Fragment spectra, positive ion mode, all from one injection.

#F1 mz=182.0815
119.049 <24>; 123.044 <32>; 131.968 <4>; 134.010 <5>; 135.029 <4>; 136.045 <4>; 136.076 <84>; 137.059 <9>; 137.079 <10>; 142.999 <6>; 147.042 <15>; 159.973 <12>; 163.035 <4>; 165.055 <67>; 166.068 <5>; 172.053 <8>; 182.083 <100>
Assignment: [M+H]+, C9H11NO3, NC(Cc1ccc(O)cc1)C(=O)O, Tyrosine [level 2]. Retention 24 s.
Assigned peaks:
  119.049 = C8H7O+
  123.044 = C7H7O2+
  136.076 = C8H10NO+
  165.055 = C9H9O3+
  182.083 = C9H12NO3+ precursor

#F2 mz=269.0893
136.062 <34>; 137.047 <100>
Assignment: C10H12N4O5, seen as [M+H]+; assigned to Inosine, O=c1nc[nH]c2c1ncn2C1OC(CO)C(O)C1O. (p = 0.90). Retention 26 s.
Chance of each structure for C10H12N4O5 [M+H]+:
  Inosine, O=c1nc[nH]c2c1ncn2C1OC(CO)C(O)C1O (0.90)
  other (0.10)

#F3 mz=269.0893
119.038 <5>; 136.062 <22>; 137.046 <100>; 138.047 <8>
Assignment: C10H12N4O5, seen as [M+H]+; assigned to Inosine, O=c1nc[nH]c2c1ncn2C1OC(CO)C(O)C1O. (p = 0.91). Retention 28 s.
Chance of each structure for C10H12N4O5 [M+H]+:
  Inosine, O=c1nc[nH]c2c1ncn2C1OC(CO)C(O)C1O (0.91)
  other (0.09)
Assigned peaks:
  136.062 = C4H10NO4+
  137.046 = C5H5N4O+ from *n1cnc2c(=O)nc[nH]c21

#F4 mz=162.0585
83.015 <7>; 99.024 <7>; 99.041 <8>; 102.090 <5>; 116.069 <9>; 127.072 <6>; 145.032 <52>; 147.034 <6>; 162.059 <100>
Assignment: C6H12NO2S+; most likely C6H11NO2S as [M+H]+. No structure assigned. (p = 0.98). Retention 31 s.
Chance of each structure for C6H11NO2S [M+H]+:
  S-allyl-L-cysteine, C=CCSCC(N)C(=O)O (0.35)
  S-1-Propenyl-cysteine, CC=CSCC(N)C(=O)O (0.06)
  other (0.59)
Assigned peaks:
  102.090 = C5H12NO+
  145.032 = C6H9O2S+
  162.059 = C6H12NO2S+ precursor

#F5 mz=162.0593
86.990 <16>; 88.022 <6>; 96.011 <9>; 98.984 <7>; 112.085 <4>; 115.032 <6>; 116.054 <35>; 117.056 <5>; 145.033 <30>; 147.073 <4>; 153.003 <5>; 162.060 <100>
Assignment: C6H12NO2S+; most likely C6H11NO2S as [M+H]+. No structure assigned. (p = 0.90). Retention 32 s.
Chance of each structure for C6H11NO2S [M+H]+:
  NC1(C(=O)O)CCSCC1 (0.20)
  S-1-Propenyl-cysteine, CC=CSCC(N)C(=O)O (0.06)
  CC1(C)NC(C(=O)O)CS1 (0.06)
  allyl cysteine, C=CCNC(CS)C(=O)O (0.05)
  other (0.63)
Assigned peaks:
  86.990 = C3H3OS+
  88.022 = C3H6NS+
  96.011 = CH6NO2S+
  116.054 = C5H10NS+
  145.033 = C6H9O2S+
  162.060 = C6H12NO2S+ precursor

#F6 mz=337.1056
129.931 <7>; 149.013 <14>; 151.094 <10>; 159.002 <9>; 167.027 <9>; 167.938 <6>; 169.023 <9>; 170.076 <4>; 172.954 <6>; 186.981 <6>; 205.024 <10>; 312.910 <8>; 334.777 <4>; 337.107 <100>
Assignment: No annotation. Retention 41 s.

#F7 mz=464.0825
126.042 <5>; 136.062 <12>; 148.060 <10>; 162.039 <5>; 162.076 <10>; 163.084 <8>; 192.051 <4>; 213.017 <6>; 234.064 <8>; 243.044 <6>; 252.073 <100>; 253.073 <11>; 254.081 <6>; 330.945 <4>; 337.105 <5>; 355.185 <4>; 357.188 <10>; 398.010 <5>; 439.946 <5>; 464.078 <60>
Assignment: C14H18N5O11P, [M+H]+: 2-[[9-[(2S,3S,4R,5R)-3,4-dihydroxy-5-(phosphonooxymethyl)oxolan-2-yl]purin-6-yl]amino]butanedioic acid or an isomer (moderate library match). N(c1ncnc2c1ncn2C1OC(COP(=O)(O)O)C(O)C1O)C(CC(=O)O)C(=O)O. Retention 44 s.
Assigned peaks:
  162.076 = C6H12NO4+
  464.078 = C14H19N5O11P+ precursor

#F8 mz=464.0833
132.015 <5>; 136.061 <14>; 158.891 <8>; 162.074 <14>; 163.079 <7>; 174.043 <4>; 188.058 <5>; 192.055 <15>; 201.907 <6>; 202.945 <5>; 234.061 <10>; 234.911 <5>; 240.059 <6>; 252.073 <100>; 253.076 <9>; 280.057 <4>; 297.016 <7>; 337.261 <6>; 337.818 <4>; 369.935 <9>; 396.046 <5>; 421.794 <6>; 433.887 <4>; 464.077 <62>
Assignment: Tentative: 2-[[9-[(2S,3S,4R,5R)-3,4-dihydroxy-5-(phosphonooxymethyl)oxolan-2-yl]purin-6-yl]amino]butanedioic acid (C14H18N5O11P, [M+H]+), O(CC1OC(n2cnc3c(NC(CC(=O)O)C(=O)O)ncnc32)C(O)C1O)P(=O)(O)O, or a close isomer. Retention 45 s.

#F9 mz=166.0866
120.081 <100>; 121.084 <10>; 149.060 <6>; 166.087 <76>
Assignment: C9H11NO2, seen as [M+H]+; assigned to Phenylalanine, NC(Cc1ccccc1)C(=O)O. Class: Carboxylic acids and derivatives. (p = 0.93). Retention 49 s.
Chance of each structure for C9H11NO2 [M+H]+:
  Phenylalanine, NC(Cc1ccccc1)C(=O)O (0.93)
  other (0.07)
Assigned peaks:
  120.081 = C8H10N+ phenylalanine immonium
  149.060 = C9H9O2+
  166.087 = C9H12NO2+ precursor

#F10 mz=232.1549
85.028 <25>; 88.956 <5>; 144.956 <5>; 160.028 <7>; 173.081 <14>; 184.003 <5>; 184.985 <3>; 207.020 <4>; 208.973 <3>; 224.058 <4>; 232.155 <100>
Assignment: Ion formula C11H22NO4+; adduct and structure open. (p = 0.97). Retention 58 s.
Assigned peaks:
  85.028 = C4H5O2+
  173.081 = C8H13O4+
  232.155 = C11H22NO4+ precursor

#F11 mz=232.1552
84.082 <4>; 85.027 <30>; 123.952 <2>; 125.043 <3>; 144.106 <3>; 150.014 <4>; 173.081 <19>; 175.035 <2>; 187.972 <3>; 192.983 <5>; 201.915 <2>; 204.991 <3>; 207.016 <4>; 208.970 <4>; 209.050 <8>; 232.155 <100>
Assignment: Ion formula C11H22NO4+; adduct and structure open. (p = 0.99). Retention 89 s.
Assigned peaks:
  84.082 = C5H10N+
  85.027 = C4H5O2+
  173.081 = C8H13O4+
  232.155 = C11H22NO4+ precursor

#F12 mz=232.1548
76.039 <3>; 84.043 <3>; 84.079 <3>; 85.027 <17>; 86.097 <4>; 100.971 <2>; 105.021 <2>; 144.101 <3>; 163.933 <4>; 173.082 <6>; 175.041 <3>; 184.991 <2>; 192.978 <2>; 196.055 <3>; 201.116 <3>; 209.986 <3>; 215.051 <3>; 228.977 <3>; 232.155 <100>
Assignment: Fragments are those of a acylcarnitine. Mass fits CAR 4:0, C11H21NO4, as [M+H]+. Retention 92 s.
Assigned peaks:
  76.039 = C2H6NO2+
  84.079 = C5H10N+
  85.027 = C4H5O2+
  86.097 = C5H12N+
  144.101 = C7H14NO2+
  232.155 = C11H22NO4+ precursor

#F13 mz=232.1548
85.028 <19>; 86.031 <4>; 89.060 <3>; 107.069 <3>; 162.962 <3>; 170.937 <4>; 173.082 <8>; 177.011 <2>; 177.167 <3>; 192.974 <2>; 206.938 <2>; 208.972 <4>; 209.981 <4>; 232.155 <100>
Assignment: Ion formula C11H22NO4+; adduct and structure open. (p = 0.98). Retention 104 s.
Assigned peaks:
  85.028 = C4H5O2+
  89.060 = C4H9O2+
  107.069 = C4H11O3+
  173.082 = C8H13O4+
  232.155 = C11H22NO4+ precursor

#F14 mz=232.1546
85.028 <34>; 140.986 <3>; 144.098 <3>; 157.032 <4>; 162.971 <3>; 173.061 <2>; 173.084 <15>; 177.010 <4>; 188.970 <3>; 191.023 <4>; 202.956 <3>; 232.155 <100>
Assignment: Ion formula C11H22NO4+; adduct and structure open. (p = 0.99). Retention 107 s.
Assigned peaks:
  85.028 = C4H5O2+
  232.155 = C11H22NO4+ precursor

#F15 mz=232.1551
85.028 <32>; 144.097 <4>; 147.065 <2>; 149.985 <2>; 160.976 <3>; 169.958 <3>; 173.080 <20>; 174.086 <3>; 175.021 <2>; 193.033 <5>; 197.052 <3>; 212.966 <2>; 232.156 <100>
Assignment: Ion formula C11H22NO4+; adduct and structure open. (p = 1.00). Retention 108 s.
Assigned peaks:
  85.028 = C4H5O2+
  147.065 = C6H11O4+
  173.080 = C8H13O4+
  232.156 = C11H22NO4+ precursor

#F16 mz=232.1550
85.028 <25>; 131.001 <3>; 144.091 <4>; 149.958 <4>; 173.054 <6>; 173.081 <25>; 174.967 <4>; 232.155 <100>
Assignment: Ion formula C11H22NO4+; adduct and structure open. (p = 1.00). Retention 111 s.
Assigned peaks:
  85.028 = C4H5O2+
  173.081 = C8H13O4+
  232.155 = C11H22NO4+ precursor

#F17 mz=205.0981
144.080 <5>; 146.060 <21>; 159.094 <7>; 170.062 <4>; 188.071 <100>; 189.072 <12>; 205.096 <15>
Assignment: [M+H]+ of Tryptophan (C11H12N2O2); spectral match. NC(Cc1c[nH]c2ccccc12)C(=O)O Could also be O=C(O)CNCc1c[nH]c2ccccc12. Retention 118 s.
Assigned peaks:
  144.080 = C10H10N+
  146.060 = C9H8NO+
  188.071 = C11H10NO2+
  205.096 = C11H13N2O2+ precursor

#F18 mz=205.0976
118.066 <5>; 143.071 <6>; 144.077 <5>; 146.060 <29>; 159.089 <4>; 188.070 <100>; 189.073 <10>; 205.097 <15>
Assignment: Putatively Tryptophan (C11H12N2O2, [M+H]+): NC(Cc1c[nH]c2ccccc12)C(=O)O The spectrum does not separate it from O=C(O)CNCc1c[nH]c2ccccc12. Retention 120 s.
Assigned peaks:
  118.066 = C8H8N+
  146.060 = C9H8NO+
  188.070 = C11H10NO2+
  205.097 = C11H13N2O2+ precursor

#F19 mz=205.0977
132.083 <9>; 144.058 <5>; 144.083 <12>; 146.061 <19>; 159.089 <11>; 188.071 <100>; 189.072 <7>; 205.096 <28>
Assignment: Tryptophan, C11H12N2O2, [M+H]+, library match (level 2). SMILES NC(Cc1c[nH]c2ccccc12)C(=O)O Alternative with the same formula: O=C(O)CNCc1c[nH]c2ccccc12. Retention 123 s.
Assigned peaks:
  146.061 = C9H8NO+
  188.071 = C11H10NO2+
  205.096 = C11H13N2O2+ precursor

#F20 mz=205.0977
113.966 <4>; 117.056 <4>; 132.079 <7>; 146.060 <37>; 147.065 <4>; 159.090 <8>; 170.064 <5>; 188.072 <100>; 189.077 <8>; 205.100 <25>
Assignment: Level 2: Tryptophan | C11H12N2O2 | [M+H]+ | NC(Cc1c[nH]c2ccccc12)C(=O)O Ambiguous: O=C(O)CNCc1c[nH]c2ccccc12 fits too. Retention 125 s.
Assigned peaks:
  146.060 = C9H8NO+
  159.090 = C10H11N2+
  188.072 = C11H10NO2+

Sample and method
Organism: Mus musculus
MS platform: Bruker impact HD (Q-TOF)
Time: embryonic day 17.5
Material: fetal liver
Study: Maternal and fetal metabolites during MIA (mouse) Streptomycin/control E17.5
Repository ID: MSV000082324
